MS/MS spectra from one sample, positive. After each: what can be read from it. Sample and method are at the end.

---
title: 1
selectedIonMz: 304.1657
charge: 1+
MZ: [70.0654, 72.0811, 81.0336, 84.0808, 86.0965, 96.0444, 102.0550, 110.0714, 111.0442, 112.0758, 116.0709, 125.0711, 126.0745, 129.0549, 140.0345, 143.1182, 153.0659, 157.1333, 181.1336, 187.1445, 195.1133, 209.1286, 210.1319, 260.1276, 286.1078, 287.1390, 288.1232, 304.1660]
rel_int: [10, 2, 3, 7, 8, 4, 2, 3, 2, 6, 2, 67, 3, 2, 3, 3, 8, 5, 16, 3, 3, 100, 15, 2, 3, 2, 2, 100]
assignment: ["C4H8N+", null, null, "C5H10N+", "C5H12N+", null, null, null, null, "C6H10NO+", null, "C6H9N2O+", null, null, null, null, "C7H9N2O2+", "C8H17N2O+", "C10H17N2O+", null, null, "C11H17N2O2+", null, null, null, null, null, "C16H22N3O3+ (precursor)"]
Interpretation: Best ion formula, uncertain: C16H22N3O3+. RT 0.5 min.

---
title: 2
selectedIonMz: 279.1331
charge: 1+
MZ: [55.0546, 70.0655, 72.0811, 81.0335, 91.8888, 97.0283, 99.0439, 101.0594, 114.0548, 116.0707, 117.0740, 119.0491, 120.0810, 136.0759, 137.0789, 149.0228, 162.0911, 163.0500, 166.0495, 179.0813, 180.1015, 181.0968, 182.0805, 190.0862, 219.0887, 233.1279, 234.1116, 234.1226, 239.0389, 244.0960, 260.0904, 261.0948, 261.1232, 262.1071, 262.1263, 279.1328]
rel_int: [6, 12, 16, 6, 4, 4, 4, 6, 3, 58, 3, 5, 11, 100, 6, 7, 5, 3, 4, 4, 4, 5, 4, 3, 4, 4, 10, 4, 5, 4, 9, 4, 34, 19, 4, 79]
assignment: ["C4H7+", "C4H8N+", "C4H10N+", "C5H5O+", null, "C5H5O2+", "C5H7O2+", "C5H9O2+", null, "C5H10NO2+", null, "C8H7O+", "C8H10N+", "C8H10NO+", null, "C8H5O3+", "C10H12NO+", null, null, null, "C10H14NO2+", "C9H13N2O2+", null, null, null, null, "C13H16NO3+", null, null, null, null, null, "C14H17N2O3+", "C14H16NO4+", null, "C14H19N2O4+ (precursor)"]
Interpretation: The ion is C14H19N2O4+. Class: Carboxylic acids and derivatives. RT 0.7 min.

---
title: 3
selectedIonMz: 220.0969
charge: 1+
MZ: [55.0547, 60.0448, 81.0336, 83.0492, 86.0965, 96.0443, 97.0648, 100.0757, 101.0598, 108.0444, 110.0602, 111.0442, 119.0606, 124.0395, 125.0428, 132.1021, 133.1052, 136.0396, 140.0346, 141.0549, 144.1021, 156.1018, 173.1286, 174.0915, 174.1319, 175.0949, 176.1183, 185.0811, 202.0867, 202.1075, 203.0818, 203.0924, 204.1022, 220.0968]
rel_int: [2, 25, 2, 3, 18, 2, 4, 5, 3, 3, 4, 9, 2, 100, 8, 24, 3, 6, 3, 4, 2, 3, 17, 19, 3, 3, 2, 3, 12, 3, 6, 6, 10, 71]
assignment: [null, "C2H6NO+", null, null, null, null, null, "C5H10NO+", null, null, null, "C6H7O2+", null, "C6H6NO2+", null, null, null, "C7H6NO2+", null, "C7H9O3+", null, null, null, "C11H12NO+", null, null, null, null, "C12H12NO2+", null, null, null, null, "C12H14NO3+ (precursor)"]
Interpretation: The ion is C12H14NO3+. RT 0.5 min.

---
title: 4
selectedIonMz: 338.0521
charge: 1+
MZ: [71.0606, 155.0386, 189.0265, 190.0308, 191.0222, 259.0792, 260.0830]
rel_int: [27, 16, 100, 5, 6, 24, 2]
assignment: ["C3H7N2+", "C5H7N4S+ from *Cc1csc(N=C(N)N)n1", "C5H9N4S2+ from *SCc1csc(N=C(N)N)n1", null, null, "C8H15N6S2+ from *N=C(N)CCSCc1csc(N=C(N)N)n1", null]
Interpretation: [M+H]+ of C8H15N7O2S3: famotidine, NC(N)=Nc1nc(CSCCC(N)=NS(N)(=O)=O)cs1. RT 0.6 min.
Ranked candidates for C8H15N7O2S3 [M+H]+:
- famotidine, NC(N)=Nc1nc(CSCCC(N)=NS(N)(=O)=O)cs1, p=95%
- something else, p=5%

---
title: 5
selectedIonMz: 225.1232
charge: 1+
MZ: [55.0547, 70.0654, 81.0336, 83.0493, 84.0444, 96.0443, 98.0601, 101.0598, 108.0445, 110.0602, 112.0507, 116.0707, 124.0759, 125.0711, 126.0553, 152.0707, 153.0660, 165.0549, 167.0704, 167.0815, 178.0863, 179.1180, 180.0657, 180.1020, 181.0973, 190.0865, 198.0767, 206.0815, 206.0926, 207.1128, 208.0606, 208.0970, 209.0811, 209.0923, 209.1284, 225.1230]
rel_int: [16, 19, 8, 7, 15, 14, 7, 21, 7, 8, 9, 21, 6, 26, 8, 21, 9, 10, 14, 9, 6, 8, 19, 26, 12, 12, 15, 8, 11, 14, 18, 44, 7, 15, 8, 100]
assignment: ["C4H7+", "C4H8N+", "C5H5O+", "C5H7O+", "C4H6NO+", "C5H6NO+", "C5H8NO+", "C5H9O2+", "C6H6NO+", "C6H8NO+", null, "C5H10NO2+", "C7H10NO+", "C6H9N2O+", "C6H8NO2+", "C8H10NO2+", "C7H9N2O2+", "C9H9O3+", "C9H11O3+", "C8H11N2O2+", "C10H12NO2+", "C10H15N2O+", "C9H10NO3+", "C10H14NO2+", "C9H13N2O2+", "C11H12NO2+", null, null, null, "C11H15N2O2+", null, "C11H14NO3+", null, "C10H13N2O3+", null, "C11H17N2O3+ (precursor)"]
Interpretation: The ion is C11H17N2O3+. RT 0.5 min.

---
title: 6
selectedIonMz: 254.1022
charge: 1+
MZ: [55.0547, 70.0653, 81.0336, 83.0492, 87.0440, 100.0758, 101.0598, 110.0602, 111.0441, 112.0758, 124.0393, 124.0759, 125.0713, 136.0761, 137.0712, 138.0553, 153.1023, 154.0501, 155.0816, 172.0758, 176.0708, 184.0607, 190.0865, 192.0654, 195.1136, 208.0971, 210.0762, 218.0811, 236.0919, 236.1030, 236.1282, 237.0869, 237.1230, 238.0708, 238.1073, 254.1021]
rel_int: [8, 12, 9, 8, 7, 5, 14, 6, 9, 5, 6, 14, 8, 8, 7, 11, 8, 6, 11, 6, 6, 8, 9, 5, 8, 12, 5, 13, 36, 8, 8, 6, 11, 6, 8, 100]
assignment: ["C4H7+", "C4H8N+", "C5H5O+", "C5H7O+", "C4H7O2+", "C5H10NO+", "C5H9O2+", "C6H8NO+", "C6H7O2+", "C6H10NO+", "C6H6NO2+", "C7H10NO+", null, "C8H10NO+", null, "C7H8NO2+", null, "C7H8NO3+", null, "C11H10NO+", "C10H10NO2+", "C8H10NO4+", "C11H12NO2+", "C10H10NO3+", null, "C11H14NO3+", "C10H12NO4+", "C12H12NO3+", "C12H14NO4+", null, null, null, null, "C11H12NO5+", null, "C12H16NO5+ (precursor)"]
Interpretation: Likely formula C12H15NO5 ([M+H]+, ion C12H16NO5+). RT 0.5 min.

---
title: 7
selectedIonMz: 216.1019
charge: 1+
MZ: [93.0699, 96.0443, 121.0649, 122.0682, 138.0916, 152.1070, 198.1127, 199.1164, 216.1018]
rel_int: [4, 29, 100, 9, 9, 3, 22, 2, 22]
assignment: [null, "C5H6NO+", "C8H9O+", null, null, null, null, null, "C13H14NO2+ (precursor)"]
Interpretation: Best ion formula, uncertain: C13H14NO2+. RT 0.7 min.

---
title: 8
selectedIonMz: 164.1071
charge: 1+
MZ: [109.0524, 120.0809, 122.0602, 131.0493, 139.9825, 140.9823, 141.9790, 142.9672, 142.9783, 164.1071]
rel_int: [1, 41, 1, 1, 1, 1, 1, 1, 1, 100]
assignment: [null, "C8H10N+", null, null, null, null, null, null, null, "C10H14NO+ (precursor)"]
Interpretation: The ion is C10H14NO+. RT 0.6 min.
Ranked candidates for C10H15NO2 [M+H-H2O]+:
- N-Phenyldiethanolamine, OCCN(CCO)c1ccccc1, p=18%
- something else, p=82%

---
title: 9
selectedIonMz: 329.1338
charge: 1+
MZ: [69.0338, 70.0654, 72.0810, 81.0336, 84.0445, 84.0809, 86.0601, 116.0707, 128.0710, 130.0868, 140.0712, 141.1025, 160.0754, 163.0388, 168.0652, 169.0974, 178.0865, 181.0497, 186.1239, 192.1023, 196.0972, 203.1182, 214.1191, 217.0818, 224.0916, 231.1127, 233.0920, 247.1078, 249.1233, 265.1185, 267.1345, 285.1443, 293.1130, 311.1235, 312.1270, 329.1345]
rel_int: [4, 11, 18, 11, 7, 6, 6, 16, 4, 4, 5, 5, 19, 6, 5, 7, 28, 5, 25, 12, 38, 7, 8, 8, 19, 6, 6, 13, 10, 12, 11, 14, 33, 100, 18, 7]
assignment: ["C4H5O+", "C4H8N+", "C4H10N+", "C5H5O+", "C4H6NO+", "C5H10N+", "C4H8NO+", "C5H10NO2+", "C6H10NO2+", "C6H12NO2+", "C7H10NO2+", "C7H13N2O+", "C10H10NO+", "C9H7O3+", "C8H10NO3+", "C8H13N2O2+", "C10H12NO2+", "C9H9O4+", null, "C11H14NO2+", "C10H14NO3+", "C12H15N2O+", null, "C8H13N2O5+", "C11H14NO4+", "C13H15N2O2+", "C12H13N2O3+", "C13H15N2O3+", "C13H17N2O3+", "C13H17N2O4+", "C13H19N2O4+", "C13H21N2O5+", "C14H17N2O5+", "C14H19N2O6+", null, "C14H21N2O7+ (precursor)"]
Interpretation: Likely formula C14H20N2O7 ([M+H]+, ion C14H21N2O7+). RT 0.6 min.

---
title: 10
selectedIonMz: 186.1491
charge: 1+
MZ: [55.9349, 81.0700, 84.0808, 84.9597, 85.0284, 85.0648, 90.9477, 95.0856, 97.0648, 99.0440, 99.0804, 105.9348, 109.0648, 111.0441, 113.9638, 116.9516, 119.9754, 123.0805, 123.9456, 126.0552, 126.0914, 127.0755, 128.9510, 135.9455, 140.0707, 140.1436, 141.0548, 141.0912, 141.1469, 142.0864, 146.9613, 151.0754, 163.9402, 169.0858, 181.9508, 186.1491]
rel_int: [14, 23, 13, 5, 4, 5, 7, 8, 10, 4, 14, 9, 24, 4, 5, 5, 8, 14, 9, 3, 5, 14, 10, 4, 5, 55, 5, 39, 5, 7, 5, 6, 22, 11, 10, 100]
assignment: [null, "C6H9+", "C5H10N+", null, "C4H5O2+", "C5H9O+", null, "C7H11+", "C6H9O+", "C5H7O2+", "C6H11O+", null, "C7H9O+", null, null, null, null, "C8H11O+", null, null, "C7H12NO+", "C7H11O2+", null, null, null, "C9H18N+", null, "C8H13O2+", null, "C7H12NO2+", null, null, null, null, null, "C10H20NO2+ (precursor)"]
Interpretation: Likely formula C10H19NO2 ([M+H]+, ion C10H20NO2+). RT 0.8 min.

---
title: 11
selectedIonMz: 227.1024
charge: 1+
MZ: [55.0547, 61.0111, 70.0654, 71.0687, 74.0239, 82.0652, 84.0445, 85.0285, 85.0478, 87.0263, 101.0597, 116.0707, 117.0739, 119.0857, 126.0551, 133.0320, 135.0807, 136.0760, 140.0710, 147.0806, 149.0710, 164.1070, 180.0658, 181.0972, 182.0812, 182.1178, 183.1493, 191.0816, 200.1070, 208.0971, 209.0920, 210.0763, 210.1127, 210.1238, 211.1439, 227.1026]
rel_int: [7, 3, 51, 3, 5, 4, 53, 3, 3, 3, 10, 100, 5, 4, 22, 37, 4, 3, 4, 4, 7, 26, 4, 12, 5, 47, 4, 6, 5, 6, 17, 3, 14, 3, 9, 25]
assignment: ["C4H7+", null, "C4H8N+", null, "C2H4NO2+", null, "C4H6NO+", null, null, null, "C5H9O2+", "C5H10NO2+", null, "C9H11+", "C6H8NO2+", null, null, null, null, null, "C8H9N2O+", null, null, "C9H13N2O2+", "C9H12NO3+", null, null, "C10H11N2O2+", null, null, "C10H13N2O3+", null, null, null, null, "C10H15N2O4+ (precursor)"]
Interpretation: Likely formula C10H14N2O4 ([M+H]+, ion C10H15N2O4+). Class: Carboxylic acids and derivatives. RT 0.7 min.
Ranked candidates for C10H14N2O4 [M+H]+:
- PyroGlu-Pro, O=C1CCC(C(=O)N2CCCC2C(=O)O)N1, p=19%
- O=C(O)C1CCC(=O)N1C(=O)C1CCCN1, p=6%
- something else, p=75%

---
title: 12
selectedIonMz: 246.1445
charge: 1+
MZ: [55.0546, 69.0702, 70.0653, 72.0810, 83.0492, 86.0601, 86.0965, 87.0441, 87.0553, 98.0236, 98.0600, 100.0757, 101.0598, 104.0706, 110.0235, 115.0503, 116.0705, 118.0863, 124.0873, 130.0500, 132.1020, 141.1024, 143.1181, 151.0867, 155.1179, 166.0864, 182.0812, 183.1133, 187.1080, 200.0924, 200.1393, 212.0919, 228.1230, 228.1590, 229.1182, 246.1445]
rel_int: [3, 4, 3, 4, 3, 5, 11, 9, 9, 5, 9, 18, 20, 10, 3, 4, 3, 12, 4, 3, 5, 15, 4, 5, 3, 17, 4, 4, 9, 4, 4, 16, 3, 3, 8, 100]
assignment: ["C4H7+", "C5H9+", "C4H8N+", "C4H10N+", "C5H7O+", "C4H8NO+", "C5H12N+", "C4H7O2+", "C3H7N2O+", "C4H4NO2+", "C5H8NO+", "C5H10NO+", "C5H9O2+", "C4H10NO2+", "C5H4NO2+", "C4H7N2O2+", "C5H10NO2+", "C5H12NO2+", "C6H10N3+", "C5H8NO3+", "C6H14NO2+", "C7H13N2O+", "C7H15N2O+", "C8H11N2O+", "C8H15N2O+", "C9H12NO2+", "C9H12NO3+", "C9H15N2O2+", "C8H15N2O3+", "C9H14NO4+", "C9H18N3O2+", null, null, null, "C10H17N2O4+", "C10H20N3O4+ (precursor)"]
Interpretation: Likely formula C10H19N3O4 ([M+H]+, ion C10H20N3O4+). RT 0.5 min.
Ranked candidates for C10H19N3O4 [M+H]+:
- Asparaginyl-Isoleucine, CCC(C)C(NC(=O)C(N)CC(N)=O)C(=O)O, p=6%
- Asn-Leu, CC(C)CC(NC(=O)C(N)CC(N)=O)C(=O)O, p=5%
- something else, p=89%

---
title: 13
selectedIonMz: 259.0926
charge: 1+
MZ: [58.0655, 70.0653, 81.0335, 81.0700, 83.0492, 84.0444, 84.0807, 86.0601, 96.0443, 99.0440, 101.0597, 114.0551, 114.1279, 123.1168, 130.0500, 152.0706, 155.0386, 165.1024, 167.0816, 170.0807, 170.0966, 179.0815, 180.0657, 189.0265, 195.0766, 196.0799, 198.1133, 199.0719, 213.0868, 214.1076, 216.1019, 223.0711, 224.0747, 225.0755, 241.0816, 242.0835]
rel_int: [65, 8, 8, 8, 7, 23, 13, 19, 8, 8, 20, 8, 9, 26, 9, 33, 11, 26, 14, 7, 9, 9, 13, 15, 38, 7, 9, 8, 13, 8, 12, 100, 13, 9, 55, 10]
assignment: ["C3H8N+", "C4H8N+", "C5H5O+", "C6H9+", "C5H7O+", "C4H6NO+", "C5H10N+", "C4H8NO+", "C5H6NO+", "C5H7O2+", "C5H9O2+", "C5H8NO2+", null, "C9H15+", "C5H8NO3+", "C8H10NO2+", null, null, "C8H11N2O2+", "C8H12NO3+", null, "C9H11N2O2+", "C9H10NO3+", "C6H7NO6+•", "C9H11N2O3+", null, null, "C8H11N2O4+", "C9H13N2O4+", null, null, "C10H11N2O4+", null, null, "C10H13N2O5+", null]
Interpretation: Likely formula C10H14N2O6 ([M+H]+, ion C10H15N2O6+). RT 0.8 min.
Ranked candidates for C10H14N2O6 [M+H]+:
- O=C(O)CCC1N=C(O)C(CCC(=O)O)N=C1O, p=44%
- PyroGlu-Glu, O=C(O)CCC(NC(=O)C1CCC(=O)N1)C(=O)O, p=6%
- something else, p=50%

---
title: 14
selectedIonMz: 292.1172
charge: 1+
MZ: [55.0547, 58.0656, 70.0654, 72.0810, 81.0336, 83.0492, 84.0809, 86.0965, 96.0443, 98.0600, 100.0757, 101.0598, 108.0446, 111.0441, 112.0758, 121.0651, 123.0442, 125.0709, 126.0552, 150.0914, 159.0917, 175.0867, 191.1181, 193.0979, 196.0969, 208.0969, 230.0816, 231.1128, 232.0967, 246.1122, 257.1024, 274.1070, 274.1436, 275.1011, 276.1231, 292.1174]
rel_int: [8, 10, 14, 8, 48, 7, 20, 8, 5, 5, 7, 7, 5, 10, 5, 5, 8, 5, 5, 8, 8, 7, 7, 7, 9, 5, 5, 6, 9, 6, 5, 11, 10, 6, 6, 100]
assignment: ["C4H7+", "C3H8N+", "C4H8N+", "C4H10N+", "C5H5O+", "C5H7O+", "C5H10N+", "C5H12N+", "C5H6NO+", "C5H8NO+", "C5H10NO+", "C5H9O2+", "C6H6NO+", "C6H7O2+", "C6H10NO+", "C8H9O+", "C7H7O2+", null, "C6H8NO2+", "C9H12NO+", null, null, null, null, "C10H14NO3+", "C11H14NO3+", "C13H12NO3+", null, "C13H14NO3+", "C14H16NO3+", null, "C15H16NO4+", null, null, null, "C15H18NO5+ (precursor)"]
Interpretation: Best ion formula, uncertain: C15H18NO5+. RT 0.6 min.

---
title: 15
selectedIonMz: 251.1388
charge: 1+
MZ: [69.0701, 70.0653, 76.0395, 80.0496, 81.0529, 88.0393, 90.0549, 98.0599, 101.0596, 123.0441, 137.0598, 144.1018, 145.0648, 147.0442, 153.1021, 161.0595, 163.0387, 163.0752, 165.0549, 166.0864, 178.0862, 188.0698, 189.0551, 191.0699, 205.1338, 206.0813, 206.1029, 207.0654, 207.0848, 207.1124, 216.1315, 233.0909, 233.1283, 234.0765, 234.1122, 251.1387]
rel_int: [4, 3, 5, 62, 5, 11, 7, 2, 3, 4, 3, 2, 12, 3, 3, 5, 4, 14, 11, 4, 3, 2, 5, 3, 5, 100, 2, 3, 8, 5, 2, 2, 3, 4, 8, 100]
assignment: ["C5H9+", null, "C2H6NO2+", "C5H6N+", null, "C3H6NO2+", "C3H8NO2+", null, null, null, null, null, "C10H9O+", null, null, "C10H9O2+", "C9H7O3+", "C10H11O2+", "C9H9O3+", "C9H12NO2+", null, null, null, null, "C12H17N2O+", "C11H12NO3+", null, null, null, "C11H15N2O2+", null, null, null, null, "C13H16NO3+", "C13H19N2O3+ (precursor)"]
Interpretation: The ion is C13H19N2O3+. RT 0.8 min.

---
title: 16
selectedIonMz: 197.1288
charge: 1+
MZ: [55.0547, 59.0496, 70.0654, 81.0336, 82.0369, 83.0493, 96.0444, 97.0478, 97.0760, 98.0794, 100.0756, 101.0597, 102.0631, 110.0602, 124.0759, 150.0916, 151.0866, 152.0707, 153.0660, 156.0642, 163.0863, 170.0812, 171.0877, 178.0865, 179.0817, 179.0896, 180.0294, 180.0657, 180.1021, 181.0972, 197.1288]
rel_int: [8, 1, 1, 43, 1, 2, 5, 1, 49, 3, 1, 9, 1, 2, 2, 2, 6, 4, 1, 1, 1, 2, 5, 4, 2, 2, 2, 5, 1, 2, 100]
assignment: ["C4H7+", null, null, "C5H5O+", null, "C5H7O+", "C5H6NO+", null, "C5H9N2+", null, null, "C5H9O2+", null, "C6H8NO+", "C7H10NO+", null, "C8H11N2O+", "C8H10NO2+", null, null, null, null, null, null, null, null, null, null, null, null, "C10H17N2O2+ (precursor)"]
Interpretation: Best ion formula, uncertain: C10H17N2O2+. RT 0.5 min.

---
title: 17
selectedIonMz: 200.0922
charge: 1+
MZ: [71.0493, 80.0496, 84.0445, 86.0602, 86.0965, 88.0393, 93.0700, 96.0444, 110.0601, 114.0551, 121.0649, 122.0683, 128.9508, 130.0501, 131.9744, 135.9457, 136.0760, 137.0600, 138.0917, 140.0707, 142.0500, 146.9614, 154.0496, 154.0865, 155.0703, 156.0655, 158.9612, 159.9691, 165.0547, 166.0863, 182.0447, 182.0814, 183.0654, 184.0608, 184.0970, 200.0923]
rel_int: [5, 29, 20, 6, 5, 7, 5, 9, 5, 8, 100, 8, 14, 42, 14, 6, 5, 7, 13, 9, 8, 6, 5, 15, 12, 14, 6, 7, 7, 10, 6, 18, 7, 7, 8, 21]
assignment: ["C4H7O+", "C5H6N+", "C4H6NO+", "C4H8NO+", "C5H12N+", "C3H6NO2+", "C7H9+", "C5H6NO+", "C6H8NO+", "C5H8NO2+", "C8H9O+", null, null, "C5H8NO3+", null, null, "C8H10NO+", "C8H9O2+", "C8H12NO+", "C7H10NO2+", "C6H8NO3+", null, "C7H8NO3+", "C8H12NO2+", "C8H11O3+", "C7H10NO3+", null, null, "C9H9O3+", null, null, "C9H12NO3+", "C9H11O4+", "C8H10NO4+", null, "C9H14NO4+ (precursor)"]
Interpretation: The ion is C9H14NO4+. RT 0.6 min.

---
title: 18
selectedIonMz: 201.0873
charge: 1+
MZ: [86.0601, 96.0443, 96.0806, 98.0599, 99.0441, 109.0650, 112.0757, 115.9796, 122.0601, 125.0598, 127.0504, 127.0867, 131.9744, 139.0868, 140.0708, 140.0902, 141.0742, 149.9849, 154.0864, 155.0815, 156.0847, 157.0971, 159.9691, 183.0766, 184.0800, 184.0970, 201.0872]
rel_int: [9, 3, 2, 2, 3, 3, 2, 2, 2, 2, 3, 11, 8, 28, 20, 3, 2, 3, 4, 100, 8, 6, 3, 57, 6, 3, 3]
assignment: ["C4H8NO+", null, null, null, null, null, null, null, null, null, null, "C6H11N2O+", null, "C7H11N2O+", "C7H10NO2+", null, null, null, null, "C7H11N2O2+", null, "C7H13N2O2+", null, "C8H11N2O3+", null, null, "C8H13N2O4+ (precursor)"]
Interpretation: Likely formula C8H12N2O4 ([M+H]+, ion C8H13N2O4+). RT 0.7 min.

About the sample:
Sample origin: Homo sapiens
MS platform: Q Exactive
Preparation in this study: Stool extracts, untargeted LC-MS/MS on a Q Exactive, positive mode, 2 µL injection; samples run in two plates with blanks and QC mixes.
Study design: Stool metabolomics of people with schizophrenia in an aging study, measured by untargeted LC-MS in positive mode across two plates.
Clinical group: schizophrenia
Material: stool
Method: positive mode, Q Exactive
Data set: Schizophrenia and aging study
Repository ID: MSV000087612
